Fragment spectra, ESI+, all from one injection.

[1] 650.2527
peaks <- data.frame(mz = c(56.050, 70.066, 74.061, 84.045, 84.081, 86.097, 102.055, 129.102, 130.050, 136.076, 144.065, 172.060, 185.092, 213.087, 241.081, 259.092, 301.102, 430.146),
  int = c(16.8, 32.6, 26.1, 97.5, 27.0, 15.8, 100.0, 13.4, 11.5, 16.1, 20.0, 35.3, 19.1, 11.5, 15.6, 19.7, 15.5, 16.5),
  assignment = c("C3H6N+", "C4H8N+", "C3H8NO+", "C4H6NO+", "C5H10N+", "C5H12N+", "C4H8NO2+", "C6H13N2O+", "C5H8NO3+", "C8H10NO+", "C6H10NO3+", "C7H10NO4+", "C8H13N2O3+", "C9H13N2O4+", "C8H11N5O4+•", NA, NA, "C17H24N3O10+"))
Annotation?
Ion C25H40N5O15+, likely [M+H]+ of C25H39N5O15; structure open. Likely class: Polypeptides. RT 1.2 min.
Chance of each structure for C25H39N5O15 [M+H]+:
CC(=O)NC(CCC(=O)O)C(=O)NC(CCC(=O)O)C(=O)NC(CCC(=O)O)C(=O)NC(C(=O)NC(C(=O)O)C(C)O)C(C)O (in silico) 0.19
other 0.81

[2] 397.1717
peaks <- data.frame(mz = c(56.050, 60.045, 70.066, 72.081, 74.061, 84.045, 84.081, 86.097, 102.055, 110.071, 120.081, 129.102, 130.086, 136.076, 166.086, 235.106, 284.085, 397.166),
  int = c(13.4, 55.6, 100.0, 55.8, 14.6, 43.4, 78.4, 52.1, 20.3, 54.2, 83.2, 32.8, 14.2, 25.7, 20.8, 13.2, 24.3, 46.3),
  assignment = c("C3H6N+", "C2H6NO+", "C4H8N+", "C4H10N+", "C3H8NO+", "C4H6NO+", "C5H10N+", "C5H12N+", "C4H8NO2+", "C5H8N3+", "C8H10N+", "C6H13N2O+", "C6H12NO2+", "C8H10NO+", "C9H12NO2+", NA, NA, NA))
Which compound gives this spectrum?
Ion C17H25N4O7+, likely [M+H]+ of C17H24N4O7; structure open. Likely class: Polypeptides. RT 1.3 min.
Chance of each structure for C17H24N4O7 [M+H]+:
NC(CO)C(=O)NC(CO)C(=O)NCC(=O)NC(Cc1ccccc1)C(=O)O (in silico) 0.17
NCC(=O)NC(CO)C(=O)NC(CO)C(=O)NC(Cc1ccccc1)C(=O)O 0.08
other 0.75

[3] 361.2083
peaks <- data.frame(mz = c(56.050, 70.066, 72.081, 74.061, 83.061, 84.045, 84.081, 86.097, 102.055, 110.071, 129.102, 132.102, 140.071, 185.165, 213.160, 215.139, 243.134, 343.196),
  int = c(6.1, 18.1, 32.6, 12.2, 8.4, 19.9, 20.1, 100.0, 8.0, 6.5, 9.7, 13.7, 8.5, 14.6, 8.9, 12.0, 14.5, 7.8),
  assignment = c("C3H6N+", "C4H8N+", "C4H10N+", "C3H8NO+", "C4H7N2+", "C4H6NO+", "C5H10N+", "C5H12N+", "C4H8NO2+", "C5H8N3+", "C6H13N2O+", "C6H14NO2+", "C7H10NO2+", "C10H21N2O+", "C11H21N2O2+", "C10H19N2O3+", "C11H19N2O4+", NA))
Identity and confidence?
Tentative composition C15H29N4O6+. RT 1.1 min.

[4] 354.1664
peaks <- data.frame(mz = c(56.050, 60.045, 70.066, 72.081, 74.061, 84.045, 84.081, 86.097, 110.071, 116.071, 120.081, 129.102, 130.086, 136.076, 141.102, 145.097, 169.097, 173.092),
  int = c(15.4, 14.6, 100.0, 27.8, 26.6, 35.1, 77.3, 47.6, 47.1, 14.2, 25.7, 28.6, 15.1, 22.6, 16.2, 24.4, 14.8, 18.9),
  assignment = c("C3H6N+", "C2H6NO+", "C4H8N+", "C4H10N+", "C3H8NO+", "C4H6NO+", "C5H10N+", "C5H12N+", "C5H8N3+", "C5H10NO2+", "C8H10N+", "C6H13N2O+", "C6H12NO2+", "C8H10NO+", "C7H13N2O+", "C6H13N2O2+", "C8H13N2O2+", "C7H13N2O3+"))
Annotation?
Ion C16H24N3O6+, likely [M+H]+ of C16H23N3O6; structure open. RT 0.7 min.

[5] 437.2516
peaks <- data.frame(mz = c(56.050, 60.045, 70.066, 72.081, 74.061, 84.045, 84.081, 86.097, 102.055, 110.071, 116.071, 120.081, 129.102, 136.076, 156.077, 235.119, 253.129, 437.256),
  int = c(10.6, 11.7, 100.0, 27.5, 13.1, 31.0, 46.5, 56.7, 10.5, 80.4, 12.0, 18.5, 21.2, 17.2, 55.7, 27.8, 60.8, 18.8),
  assignment = c("C3H6N+", "C2H6NO+", "C4H8N+", "C4H10N+", "C3H8NO+", "C4H6NO+", "C5H10N+", "C5H12N+", "C4H8NO2+", "C5H8N3+", "C5H10NO2+", "C8H10N+", "C6H13N2O+", "C8H10NO+", "C6H10N3O2+", "C11H15N4O2+", "C11H17N4O3+", "precursor"))
Which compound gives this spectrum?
Ion C20H33N6O5+, likely [M+H]+ of C20H32N6O5; structure open. Likely class: Polypeptides. RT 1.2 min.
Chance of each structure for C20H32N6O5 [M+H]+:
CCC(C)C(NC(=O)C(C)N)C(=O)N1CCCC1C(=O)NC(Cc1cnc[nH]1)C(=O)O (in silico) 0.08
CC(C)CC(NC(=O)C(C)N)C(=O)N1CCCC1C(=O)NC(Cc1cnc[nH]1)C(=O)O (in silico) 0.07
other 0.85

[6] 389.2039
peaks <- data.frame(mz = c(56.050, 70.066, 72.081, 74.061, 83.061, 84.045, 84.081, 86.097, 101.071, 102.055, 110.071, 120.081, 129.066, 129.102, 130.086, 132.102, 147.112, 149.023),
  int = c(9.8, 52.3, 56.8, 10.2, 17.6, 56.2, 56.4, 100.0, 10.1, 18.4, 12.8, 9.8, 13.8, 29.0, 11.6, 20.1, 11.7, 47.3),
  assignment = c("C3H6N+", "C4H8N+", "C4H10N+", "C3H8NO+", "C4H7N2+", "C4H6NO+", "C5H10N+", "C5H12N+", "C4H9N2O+", "C4H8NO2+", "C5H8N3+", "C8H10N+", "C5H9N2O2+", "C6H13N2O+", "C6H12NO2+", "C6H14NO2+", "C6H15N2O2+", "C8H5O3+"))
Best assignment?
Ion C16H29N4O7+, likely [M+H]+ of C16H28N4O7; structure open. RT 1.2 min.
Chance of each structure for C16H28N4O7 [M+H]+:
Gln-Glu-Ile, CCC(C)C(NC(=O)C(CCC(=O)O)NC(=O)C(N)CCC(N)=O)C(=O)O 0.06
Glu-Gln-Ile, CCC(C)C(NC(=O)C(CCC(N)=O)NC(=O)C(N)CCC(=O)O)C(=O)O 0.04
other 0.90

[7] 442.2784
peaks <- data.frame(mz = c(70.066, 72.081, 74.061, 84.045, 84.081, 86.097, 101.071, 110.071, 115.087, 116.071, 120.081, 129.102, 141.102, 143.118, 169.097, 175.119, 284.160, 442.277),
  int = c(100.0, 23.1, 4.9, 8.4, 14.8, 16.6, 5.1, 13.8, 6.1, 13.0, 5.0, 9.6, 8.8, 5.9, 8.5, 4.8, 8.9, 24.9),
  assignment = c("C4H8N+", "C4H10N+", "C3H8NO+", "C4H6NO+", "C5H10N+", "C5H12N+", "C4H9N2O+", "C5H8N3+", "C5H11N2O+", "C5H10NO2+", "C8H10N+", "C6H13N2O+", "C7H13N2O+", "C7H15N2O+", "C8H13N2O2+", "C6H15N4O2+", NA, "precursor"))
Best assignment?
Ion C19H36N7O5+, likely [M+H]+ of C19H35N7O5; structure open. Likely class: Polypeptides. RT 1.0 min.

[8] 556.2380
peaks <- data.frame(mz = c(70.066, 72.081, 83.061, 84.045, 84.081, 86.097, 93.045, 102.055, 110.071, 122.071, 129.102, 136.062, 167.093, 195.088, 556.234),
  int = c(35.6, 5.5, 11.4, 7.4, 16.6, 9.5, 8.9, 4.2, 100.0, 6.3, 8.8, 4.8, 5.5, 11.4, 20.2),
  assignment = c("C4H8N+", "C4H10N+", "C4H7N2+", "C4H6NO+", "C5H10N+", "C5H12N+", "C5H5N2+", "C4H8NO2+", "C5H8N3+", "C6H8N3+", "C6H13N2O+", NA, NA, NA, "precursor"))
What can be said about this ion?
Ion C22H34N7O10+, likely [M+H]+ of C22H33N7O10; structure open. Likely class: Polypeptides. RT 0.8 min.
Chance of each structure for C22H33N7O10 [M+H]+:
CC(C)CC(NC(=O)C(CC(=O)O)NC(=O)C(CC(=O)O)NC(=O)CNC(=O)C(N)Cc1cnc[nH]1)C(=O)O (in silico) 0.08
CCC(C)C(NC(=O)C(CC(=O)O)NC(=O)C(CC(=O)O)NC(=O)CNC(=O)C(N)Cc1cnc[nH]1)C(=O)O (in silico) 0.06
other 0.86

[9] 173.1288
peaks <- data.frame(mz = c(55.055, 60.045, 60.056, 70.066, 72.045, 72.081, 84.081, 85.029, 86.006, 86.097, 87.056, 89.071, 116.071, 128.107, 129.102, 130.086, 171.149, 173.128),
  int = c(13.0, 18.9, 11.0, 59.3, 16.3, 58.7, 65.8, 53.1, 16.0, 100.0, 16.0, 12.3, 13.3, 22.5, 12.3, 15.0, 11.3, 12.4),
  assignment = c("C4H7+", "C2H6NO+", NA, "C4H8N+", "C3H6NO+", "C4H10N+", "C5H10N+ (loss of C3H7NO2)", "C4H5O2+ (loss of C4H12N2)", NA, "C5H12N+ (loss of C3H5NO2)", "C3H7N2O+ (loss of C5H10O)", "C3H9N2O+ (loss of C5H8O)", "C5H10NO2+ (loss of C3H7N)", "C7H14NO+ (loss of CH3NO)", "C6H13N2O+ (loss of C2H4O)", "C6H12NO2+ (loss of C2H5N)", NA, "precursor"))
Which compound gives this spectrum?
Ion formula C8H17N2O2+; adduct and structure open. Possibly formed in the source. RT 0.7 min.

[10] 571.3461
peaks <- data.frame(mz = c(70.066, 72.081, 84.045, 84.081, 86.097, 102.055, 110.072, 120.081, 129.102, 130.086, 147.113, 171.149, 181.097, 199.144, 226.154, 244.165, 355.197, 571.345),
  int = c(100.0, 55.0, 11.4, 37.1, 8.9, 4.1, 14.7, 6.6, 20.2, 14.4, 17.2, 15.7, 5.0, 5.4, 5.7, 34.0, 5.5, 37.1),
  assignment = c("C4H8N+", "C4H10N+", "C4H6NO+", "C5H10N+", "C5H12N+", "C4H8NO2+", "C5H8N3+", "C8H10N+", "C6H13N2O+", "C6H12NO2+", "C6H15N2O2+", "C9H19N2O+", "C9H13N2O2+", "C10H19N2O2+", NA, NA, "C16H27N4O5+", "precursor"))
Best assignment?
Ion C26H47N6O8+, likely [M+H]+ of C26H46N6O8; structure open. RT 0.7 min.
Chance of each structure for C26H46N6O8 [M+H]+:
CC(C)C(N)C(=O)NC(C(=O)NC(CCC(=O)O)C(=O)N1CCCC1C(=O)NC(CCCCN)C(=O)O)C(C)C (in silico) 0.19
CC(C)CC(NC(=O)C(N)C(C)C)C(=O)NC(CC(=O)O)C(=O)N1CCCC1C(=O)NC(CCCCN)C(=O)O 0.03
other 0.78

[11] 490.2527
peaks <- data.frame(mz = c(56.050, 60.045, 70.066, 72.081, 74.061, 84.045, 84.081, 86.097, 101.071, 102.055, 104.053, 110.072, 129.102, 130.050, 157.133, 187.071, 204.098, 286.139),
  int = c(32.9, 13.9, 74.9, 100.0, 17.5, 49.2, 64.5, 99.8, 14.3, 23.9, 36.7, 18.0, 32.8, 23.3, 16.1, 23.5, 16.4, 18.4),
  assignment = c("C3H6N+", "C2H6NO+", "C4H8N+", "C4H10N+", "C3H8NO+", "C4H6NO+", "C5H10N+", "C5H12N+", "C4H9N2O+", "C4H8NO2+", NA, "C5H8N3+", "C6H13N2O+", "C5H8NO3+", "C8H17N2O+", "C7H11N2O4+", "C7H14N3O4+", "C12H20N3O5+"))
Which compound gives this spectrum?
Ion C20H36N5O9+, likely [M+H]+ of C20H35N5O9; structure open. RT 1.3 min.

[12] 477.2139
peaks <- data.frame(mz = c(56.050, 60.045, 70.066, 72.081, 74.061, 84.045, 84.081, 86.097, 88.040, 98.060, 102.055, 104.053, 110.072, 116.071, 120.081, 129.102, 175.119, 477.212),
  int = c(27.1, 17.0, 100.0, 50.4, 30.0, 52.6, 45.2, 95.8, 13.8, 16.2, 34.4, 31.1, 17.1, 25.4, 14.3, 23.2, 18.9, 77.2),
  assignment = c("C3H6N+", "C2H6NO+", "C4H8N+", "C4H10N+", "C3H8NO+", "C4H6NO+", "C5H10N+", "C5H12N+", "C3H6NO2+", "C5H8NO+", "C4H8NO2+", "C4H10NS+", "C5H8N3+", "C5H10NO2+", "C8H10N+", "C6H13N2O+", "C6H15N4O2+", "precursor"))
What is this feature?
Ion C18H33N6O7S+, likely [M+H]+ of C18H32N6O7S; structure open. Likely class: Polypeptides. RT 1.3 min.
Chance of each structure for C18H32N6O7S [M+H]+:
CSCCC(NC(C)=O)C(=O)NC(CCC(=O)O)C(=O)NC(CCCNC(=N)N)C(=O)O (in silico) 0.11
other 0.89

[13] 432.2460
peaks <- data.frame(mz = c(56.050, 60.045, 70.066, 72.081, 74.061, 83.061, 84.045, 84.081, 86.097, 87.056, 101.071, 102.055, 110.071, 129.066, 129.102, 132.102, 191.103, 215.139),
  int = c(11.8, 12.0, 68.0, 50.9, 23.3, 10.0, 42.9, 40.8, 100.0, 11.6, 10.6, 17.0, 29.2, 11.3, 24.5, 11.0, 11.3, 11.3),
  assignment = c("C3H6N+", "C2H6NO+", "C4H8N+", "C4H10N+", "C3H8NO+", "C4H7N2+", "C4H6NO+", "C5H10N+", "C5H12N+", "C3H7N2O+", "C4H9N2O+", "C4H8NO2+", "C5H8N3+", "C5H9N2O2+", "C6H13N2O+", "C6H14NO2+", "C7H15N2O4+", NA))
Identity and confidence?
Ion C18H34N5O7+, likely [M+H]+ of C18H33N5O7; structure open. RT 1.3 min.
Chance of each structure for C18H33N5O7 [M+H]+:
CC(C)CC(NC(=O)C(N)CCC(N)=O)C(=O)NC(C)C(=O)NC(C(=O)O)C(C)O (in silico) 0.14
CCC(C)C(NC(=O)C(N)CCC(N)=O)C(=O)NC(C)C(=O)NC(C(=O)O)C(C)O (in silico) 0.04
other 0.82

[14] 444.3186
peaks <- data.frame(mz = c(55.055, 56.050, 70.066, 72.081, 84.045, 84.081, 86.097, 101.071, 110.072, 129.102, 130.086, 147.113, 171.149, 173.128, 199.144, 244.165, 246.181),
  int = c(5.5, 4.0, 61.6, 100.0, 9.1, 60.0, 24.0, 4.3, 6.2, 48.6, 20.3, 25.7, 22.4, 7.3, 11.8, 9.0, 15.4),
  assignment = c("C4H7+", "C3H6N+", "C4H8N+", "C4H10N+", "C4H6NO+", "C5H10N+", "C5H12N+", "C4H9N2O+", "C5H8N3+", "C6H13N2O+", "C6H12NO2+", "C6H15N2O2+", "C9H19N2O+", "C8H17N2O2+", "C10H19N2O2+", "C11H22N3O3+", "C11H24N3O3+"))
Best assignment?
Ion C21H42N5O5+, likely [M+H]+ of C21H41N5O5; structure open. Likely class: Polypeptides. RT 0.7 min.
Chance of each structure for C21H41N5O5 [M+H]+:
CC(C)C(N)C(=O)NC(C(=O)NC(C(=O)NC(CCCCN)C(=O)O)C(C)C)C(C)C (in silico) 0.16
other 0.84

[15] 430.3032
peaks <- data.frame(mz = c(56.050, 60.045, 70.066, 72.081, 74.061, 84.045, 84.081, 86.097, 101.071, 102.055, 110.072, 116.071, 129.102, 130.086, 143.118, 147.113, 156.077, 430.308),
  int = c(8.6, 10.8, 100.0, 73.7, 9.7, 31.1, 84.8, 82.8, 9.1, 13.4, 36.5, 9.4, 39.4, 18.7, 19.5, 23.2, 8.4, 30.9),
  assignment = c("C3H6N+", "C2H6NO+", "C4H8N+", "C4H10N+", "C3H8NO+", "C4H6NO+", "C5H10N+", "C5H12N+", "C4H9N2O+", "C4H8NO2+", "C5H8N3+", "C5H10NO2+", "C6H13N2O+", "C6H12NO2+", "C7H15N2O+", "C6H15N2O2+", "C6H10N3O2+", "precursor"))
Identity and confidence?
Ion C20H40N5O5+, likely [M+H]+ of C20H39N5O5; structure open. Likely class: Polypeptides. RT 0.7 min.

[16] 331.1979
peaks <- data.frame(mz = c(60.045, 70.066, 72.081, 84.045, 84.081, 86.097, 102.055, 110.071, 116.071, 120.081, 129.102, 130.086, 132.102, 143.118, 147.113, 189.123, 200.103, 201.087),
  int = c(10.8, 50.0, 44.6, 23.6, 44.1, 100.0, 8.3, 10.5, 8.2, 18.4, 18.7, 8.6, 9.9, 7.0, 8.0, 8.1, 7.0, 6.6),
  assignment = c("C2H6NO+", "C4H8N+", "C4H10N+", "C4H6NO+", "C5H10N+", "C5H12N+", "C4H8NO2+", "C5H8N3+", "C5H10NO2+", "C8H10N+", "C6H13N2O+", "C6H12NO2+", "C6H14NO2+", "C7H15N2O+", "C6H15N2O2+", "C8H17N2O3+", "C8H14N3O3+", "C8H13N2O4+"))
Annotation?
Ion C14H27N4O5+, likely [M+H]+ of C14H26N4O5; structure open. RT 1.1 min.
Chance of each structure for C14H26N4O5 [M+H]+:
Leu-Gln-Ala, CC(C)CC(N)C(=O)NC(CCC(N)=O)C(=O)NC(C)C(=O)O 0.16
Ile-Gln-Ala, CCC(C)C(N)C(=O)NC(CCC(N)=O)C(=O)NC(C)C(=O)O 0.06
other 0.78

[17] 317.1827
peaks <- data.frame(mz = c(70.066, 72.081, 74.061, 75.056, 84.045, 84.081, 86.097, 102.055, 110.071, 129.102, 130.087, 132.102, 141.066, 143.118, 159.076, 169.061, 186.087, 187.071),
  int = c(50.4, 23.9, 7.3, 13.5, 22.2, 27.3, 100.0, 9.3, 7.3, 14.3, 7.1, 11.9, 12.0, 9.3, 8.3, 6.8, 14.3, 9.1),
  assignment = c("C4H8N+", "C4H10N+", "C3H8NO+", "C2H7N2O+", "C4H6NO+", "C5H10N+", "C5H12N+", "C4H8NO2+", "C5H8N3+", "C6H13N2O+", "C6H12NO2+", "C6H14NO2+", "C6H9N2O2+", "C7H15N2O+", "C6H11N2O3+", "C7H9N2O3+", "C7H12N3O3+", "C7H11N2O4+"))
Identity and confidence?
Ion C13H25N4O5+, likely [M+H]+ of C13H24N4O5; structure open. RT 0.9 min.
Chance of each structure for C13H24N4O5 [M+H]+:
Gln-Gly-Ile, CCC(C)C(NC(=O)CNC(=O)C(N)CCC(N)=O)C(=O)O 0.09
Gln-Gly-Leu, CC(C)CC(NC(=O)CNC(=O)C(N)CCC(N)=O)C(=O)O 0.05
other 0.86

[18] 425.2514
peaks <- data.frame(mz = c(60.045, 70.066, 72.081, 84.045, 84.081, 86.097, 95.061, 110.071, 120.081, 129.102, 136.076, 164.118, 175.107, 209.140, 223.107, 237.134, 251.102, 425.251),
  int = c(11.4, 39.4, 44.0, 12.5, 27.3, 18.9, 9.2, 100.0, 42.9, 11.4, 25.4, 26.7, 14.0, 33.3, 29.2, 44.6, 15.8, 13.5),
  assignment = c("C2H6NO+", "C4H8N+", "C4H10N+", "C4H6NO+", "C5H10N+", "C5H12N+", "C5H7N2+", "C5H8N3+", "C8H10N+", "C6H13N2O+", "C8H10NO+", "C9H14N3+", NA, NA, "C11H15N2O3+", "C11H17N4O2+", NA, "precursor"))
Identity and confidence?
Ion C19H33N6O5+, likely [M+H]+ of C19H32N6O5; structure open. Likely class: Polypeptides. RT 1.1 min.
Chance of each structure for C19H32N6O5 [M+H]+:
CCC(C)C(NC(=O)C(NC(=O)C(N)Cc1cnc[nH]1)C(C)C)C(=O)NCC(=O)O (in silico) 0.08
CC(C)CC(NC(=O)C(NC(=O)C(N)Cc1cnc[nH]1)C(C)C)C(=O)NCC(=O)O (in silico) 0.07
other 0.85

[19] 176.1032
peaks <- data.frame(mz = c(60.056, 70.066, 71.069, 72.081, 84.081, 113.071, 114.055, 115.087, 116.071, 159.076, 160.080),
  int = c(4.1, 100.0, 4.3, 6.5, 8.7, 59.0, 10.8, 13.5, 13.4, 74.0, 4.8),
  assignment = c(NA, "C4H8N+", NA, NA, NA, "C5H9N2O+ (loss of CH5NO2)", "C5H8NO2+ (loss of CH6N2O)", "C5H11N2O+ (loss of CH3NO2)", "C5H10NO2+ (piece *CCCC(N)C(=O)O)", "C6H11N2O3+ (loss of NH3)", NA))
Identity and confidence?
Neutral formula C6H13N3O3 ([M+H]+); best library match Citrulline, SMILES NC(=O)NCCCC(N)C(=O)O. Belongs to Carboxylic acids and derivatives. RT 0.6 min.

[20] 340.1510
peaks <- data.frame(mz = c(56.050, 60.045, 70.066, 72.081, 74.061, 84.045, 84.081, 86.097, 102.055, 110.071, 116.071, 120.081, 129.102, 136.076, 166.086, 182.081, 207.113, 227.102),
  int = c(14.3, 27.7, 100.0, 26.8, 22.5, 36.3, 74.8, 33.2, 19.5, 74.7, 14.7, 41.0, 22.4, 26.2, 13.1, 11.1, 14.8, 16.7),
  assignment = c("C3H6N+", "C2H6NO+", "C4H8N+", "C4H10N+", "C3H8NO+", "C4H6NO+", "C5H10N+", "C5H12N+", "C4H8NO2+", "C5H8N3+", "C5H10NO2+", "C8H10N+", "C6H13N2O+", "C8H10NO+", "C9H12NO2+", "C9H12NO3+", "C11H15N2O2+", NA))
Best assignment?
Ion C15H22N3O6+, likely [M+H]+ of C15H21N3O6; structure open. RT 0.7 min.
Chance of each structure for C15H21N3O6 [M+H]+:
Ser-Ser-Phe, NC(CO)C(=O)NC(CO)C(=O)NC(Cc1ccccc1)C(=O)O 0.47
other 0.53

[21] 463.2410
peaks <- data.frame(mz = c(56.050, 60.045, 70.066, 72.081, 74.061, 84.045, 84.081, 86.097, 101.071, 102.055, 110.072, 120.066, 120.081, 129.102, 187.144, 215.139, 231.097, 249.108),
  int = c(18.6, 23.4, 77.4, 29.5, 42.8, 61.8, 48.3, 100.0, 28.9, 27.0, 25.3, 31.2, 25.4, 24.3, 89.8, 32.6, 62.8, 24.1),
  assignment = c("C3H6N+", "C2H6NO+", "C4H8N+", "C4H10N+", "C3H8NO+", "C4H6NO+", "C5H10N+", "C5H12N+", "C4H9N2O+", "C4H8NO2+", "C5H8N3+", "C4H10NO3+", "C8H10N+", "C6H13N2O+", "C9H19N2O2+", "C10H19N2O3+", "C9H15N2O5+", "C9H17N2O6+"))
Which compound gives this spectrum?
Ion C19H35N4O9+, likely [M+H]+ of C19H34N4O9; structure open. Likely class: Polypeptides. RT 1.4 min.
Chance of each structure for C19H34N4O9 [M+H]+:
CC(C)CC(NC(=O)C(N)C(C)O)C(=O)NC(CCC(=O)O)C(=O)NC(C(=O)O)C(C)O (in silico) 0.08
CCC(C)C(NC(=O)C(N)C(C)O)C(=O)NC(CCC(=O)O)C(=O)NC(C(=O)O)C(C)O (in silico) 0.06
other 0.86

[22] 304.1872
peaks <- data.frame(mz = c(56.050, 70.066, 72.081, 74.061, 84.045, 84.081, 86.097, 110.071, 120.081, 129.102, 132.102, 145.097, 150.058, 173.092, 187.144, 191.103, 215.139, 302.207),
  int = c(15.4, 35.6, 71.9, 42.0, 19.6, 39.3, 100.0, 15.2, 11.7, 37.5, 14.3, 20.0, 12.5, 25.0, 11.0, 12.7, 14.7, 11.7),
  assignment = c("C3H6N+", "C4H8N+", "C4H10N+", "C3H8NO+", "C4H6NO+", "C5H10N+", "C5H12N+", "C5H8N3+", "C8H10N+", "C6H13N2O+", "C6H14NO2+", "C6H13N2O2+", NA, "C7H13N2O3+", "C9H19N2O2+", "C7H15N2O4+", "C10H19N2O3+ (loss of C3H7NO2)", NA))
Annotation?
Ion C13H26N3O5+, likely [M+H]+ of C13H25N3O5; structure open. RT 1.3 min.

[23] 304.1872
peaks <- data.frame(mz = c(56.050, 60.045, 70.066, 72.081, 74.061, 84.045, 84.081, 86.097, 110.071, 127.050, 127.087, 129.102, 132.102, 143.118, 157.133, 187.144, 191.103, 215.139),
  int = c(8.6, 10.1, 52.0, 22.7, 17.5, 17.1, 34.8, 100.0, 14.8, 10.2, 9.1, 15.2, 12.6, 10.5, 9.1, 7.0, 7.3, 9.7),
  assignment = c("C3H6N+", "C2H6NO+", "C4H8N+", "C4H10N+", "C3H8NO+", "C4H6NO+", "C5H10N+", "C5H12N+", "C5H8N3+", "C5H7N2O2+", "C6H11N2O+", "C6H13N2O+", "C6H14NO2+", "C7H15N2O+", "C8H17N2O+", "C9H19N2O2+", "C7H15N2O4+", "C10H19N2O3+ (loss of C3H7NO2)"))
Annotation?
Ion C13H26N3O5+, likely [M+H]+ of C13H25N3O5; structure open. RT 0.7 min.

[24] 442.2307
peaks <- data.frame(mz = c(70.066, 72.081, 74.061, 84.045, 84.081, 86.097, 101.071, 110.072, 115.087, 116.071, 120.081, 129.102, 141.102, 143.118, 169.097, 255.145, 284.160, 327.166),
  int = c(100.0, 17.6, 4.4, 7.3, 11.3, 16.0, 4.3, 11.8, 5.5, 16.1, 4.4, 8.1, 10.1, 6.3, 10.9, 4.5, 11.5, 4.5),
  assignment = c("C4H8N+", "C4H10N+", "C3H8NO+", "C4H6NO+", "C5H10N+", "C5H12N+", "C4H9N2O+", "C5H8N3+", "C5H11N2O+", "C5H10NO2+", "C8H10N+", "C6H13N2O+", "C7H13N2O+", "C7H15N2O+", "C8H13N2O2+", NA, "C13H22N3O4+", "C14H23N4O5+"))
Identity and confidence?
Ion C19H32N5O7+, likely [M+H]+ of C19H31N5O7; structure open. Likely class: Polypeptides. RT 1.2 min.

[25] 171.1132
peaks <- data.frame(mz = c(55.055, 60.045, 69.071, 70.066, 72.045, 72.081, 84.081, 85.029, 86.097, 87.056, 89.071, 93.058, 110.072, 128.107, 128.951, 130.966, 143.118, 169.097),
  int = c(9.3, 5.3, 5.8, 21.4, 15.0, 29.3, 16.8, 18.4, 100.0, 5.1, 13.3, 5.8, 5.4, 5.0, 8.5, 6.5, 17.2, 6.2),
  assignment = c("C4H7+", "C2H6NO+", "C5H9+", "C4H8N+", "C3H6NO+ (loss of C5H9NO)", "C4H10N+ (loss of C4H5NO2)", "C5H10N+ (loss of C3H5NO2)", "C4H5O2+ (loss of C4H10N2)", "C5H12N+ (loss of C3H3NO2)", "C3H7N2O+ (loss of C5H8O)", "C3H9N2O+ (loss of C5H6O)", NA, NA, "C7H14NO+ (loss of HNCO)", NA, NA, "C7H15N2O+ (loss of CO)", NA))
Best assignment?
Ion formula C8H15N2O2+; adduct and structure open. RT 0.7 min.
Chance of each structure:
Gly-Ile, CCC(C)C(NC(=O)CN)C(=O)O as [M+H-H2O]+ 0.12
3-(2-methylpropyl)piperazine-2,5-dione, CC(C)CC1NC(=O)CNC1=O as [M+H]+ 0.08
2-methyl-5-propan-2-yl-2,5-dihydropyrazine-3,6-diol, CC1N=C(O)C(C(C)C)N=C1O as [M+H]+ 0.04
CCC(C)C1NC(=O)CNC1=O as [M+H]+ 0.04
other 0.72

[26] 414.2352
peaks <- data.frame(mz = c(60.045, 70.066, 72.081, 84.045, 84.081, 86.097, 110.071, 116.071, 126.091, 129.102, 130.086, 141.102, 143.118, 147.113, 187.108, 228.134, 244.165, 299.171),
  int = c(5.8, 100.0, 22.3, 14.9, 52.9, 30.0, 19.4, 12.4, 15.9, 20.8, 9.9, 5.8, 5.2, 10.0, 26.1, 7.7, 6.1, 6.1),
  assignment = c("C2H6NO+", "C4H8N+", "C4H10N+", "C4H6NO+", "C5H10N+", "C5H12N+", "C5H8N3+", "C5H10NO2+", "C7H12NO+", "C6H13N2O+", "C6H12NO2+", "C7H13N2O+", "C7H15N2O+", "C6H15N2O2+", "C8H15N2O3+", "C10H18N3O3+", "C11H22N3O3+", "C13H23N4O4+"))
Annotation?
Ion C18H32N5O6+, likely [M+H]+ of C18H31N5O6; structure open. RT 1.2 min.

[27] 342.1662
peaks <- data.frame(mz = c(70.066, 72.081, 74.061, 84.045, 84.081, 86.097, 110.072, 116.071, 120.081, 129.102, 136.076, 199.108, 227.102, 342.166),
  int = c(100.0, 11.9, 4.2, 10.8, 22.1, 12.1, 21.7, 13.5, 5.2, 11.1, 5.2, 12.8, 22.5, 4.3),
  assignment = c("C4H8N+", "C4H10N+", "C3H8NO+", "C4H6NO+", "C5H10N+", "C5H12N+", "C5H8N3+", "C5H10NO2+", "C8H10N+", "C6H13N2O+", "C8H10NO+", "C9H15N2O3+", "C10H15N2O4+", "precursor"))
Identity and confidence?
Ion C15H24N3O6+, likely [M+H]+ of C15H23N3O6; structure open. RT 0.7 min.
Chance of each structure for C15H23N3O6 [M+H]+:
Glu-Pro-Pro, NC(CCC(=O)O)C(=O)N1CCCC1C(=O)N1CCCC1C(=O)O 0.07
Pro-Glu-Pro, O=C(O)CCC(NC(=O)C1CCCN1)C(=O)N1CCCC1C(=O)O 0.06
other 0.87

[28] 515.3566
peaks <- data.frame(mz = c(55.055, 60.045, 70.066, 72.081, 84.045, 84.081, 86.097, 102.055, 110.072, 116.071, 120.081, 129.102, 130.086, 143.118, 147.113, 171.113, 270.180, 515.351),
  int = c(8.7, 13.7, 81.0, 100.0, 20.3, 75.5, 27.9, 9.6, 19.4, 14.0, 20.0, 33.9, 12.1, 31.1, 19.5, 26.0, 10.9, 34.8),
  assignment = c("C4H7+", "C2H6NO+", "C4H8N+", "C4H10N+", "C4H6NO+", "C5H10N+", "C5H12N+", "C4H8NO2+", "C5H8N3+", "C5H10NO2+", "C8H10N+", "C6H13N2O+", "C6H12NO2+", "C7H15N2O+", "C6H15N2O2+", "C8H15N2O2+", "C11H22N6O2+•", "precursor"))
Annotation?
Ion C24H47N6O6+, likely [M+H]+ of C24H46N6O6; structure open. Likely class: Polypeptides. RT 0.9 min.
Chance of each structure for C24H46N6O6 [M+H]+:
CC(N)C(=O)NC(C(=O)NC(C(=O)NC(C(=O)NC(CCCCN)C(=O)O)C(C)C)C(C)C)C(C)C (in silico) 0.18
other 0.82

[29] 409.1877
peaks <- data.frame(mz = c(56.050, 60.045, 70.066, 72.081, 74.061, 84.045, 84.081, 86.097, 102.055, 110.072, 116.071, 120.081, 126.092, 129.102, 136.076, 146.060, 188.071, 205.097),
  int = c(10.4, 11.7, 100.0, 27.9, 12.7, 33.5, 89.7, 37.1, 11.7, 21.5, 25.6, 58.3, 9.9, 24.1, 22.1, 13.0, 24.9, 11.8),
  assignment = c("C3H6N+", "C2H6NO+", "C4H8N+", "C4H10N+", "C3H8NO+", "C4H6NO+", "C5H10N+", "C5H12N+", "C4H8NO2+", "C5H8N3+", "C5H10NO2+", "C8H10N+", "C7H12NO+", "C6H13N2O+", "C8H10NO+", "C9H8NO+", "C11H10NO2+", "C11H13N2O2+"))
Identity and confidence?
Ion formula C22H25N4O4+; adduct and structure open. RT 1.2 min.
Chance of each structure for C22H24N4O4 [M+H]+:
NCC(=O)NC(Cc1ccccc1)C(=O)NC(Cc1c[nH]c2ccccc12)C(=O)O 0.18
NC(Cc1ccccc1)C(=O)NCC(=O)NC(Cc1c[nH]c2ccccc12)C(=O)O 0.09
other 0.73

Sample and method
Organism or sample type: Mus musculus
Instrument: Q Exactive Plus
Sample: intestine segment position: B; time: 10 days of treatment; material: large intestine tissue; health: acute Chagas disease (T. cruzi infected); treatment: benznidazole
Title: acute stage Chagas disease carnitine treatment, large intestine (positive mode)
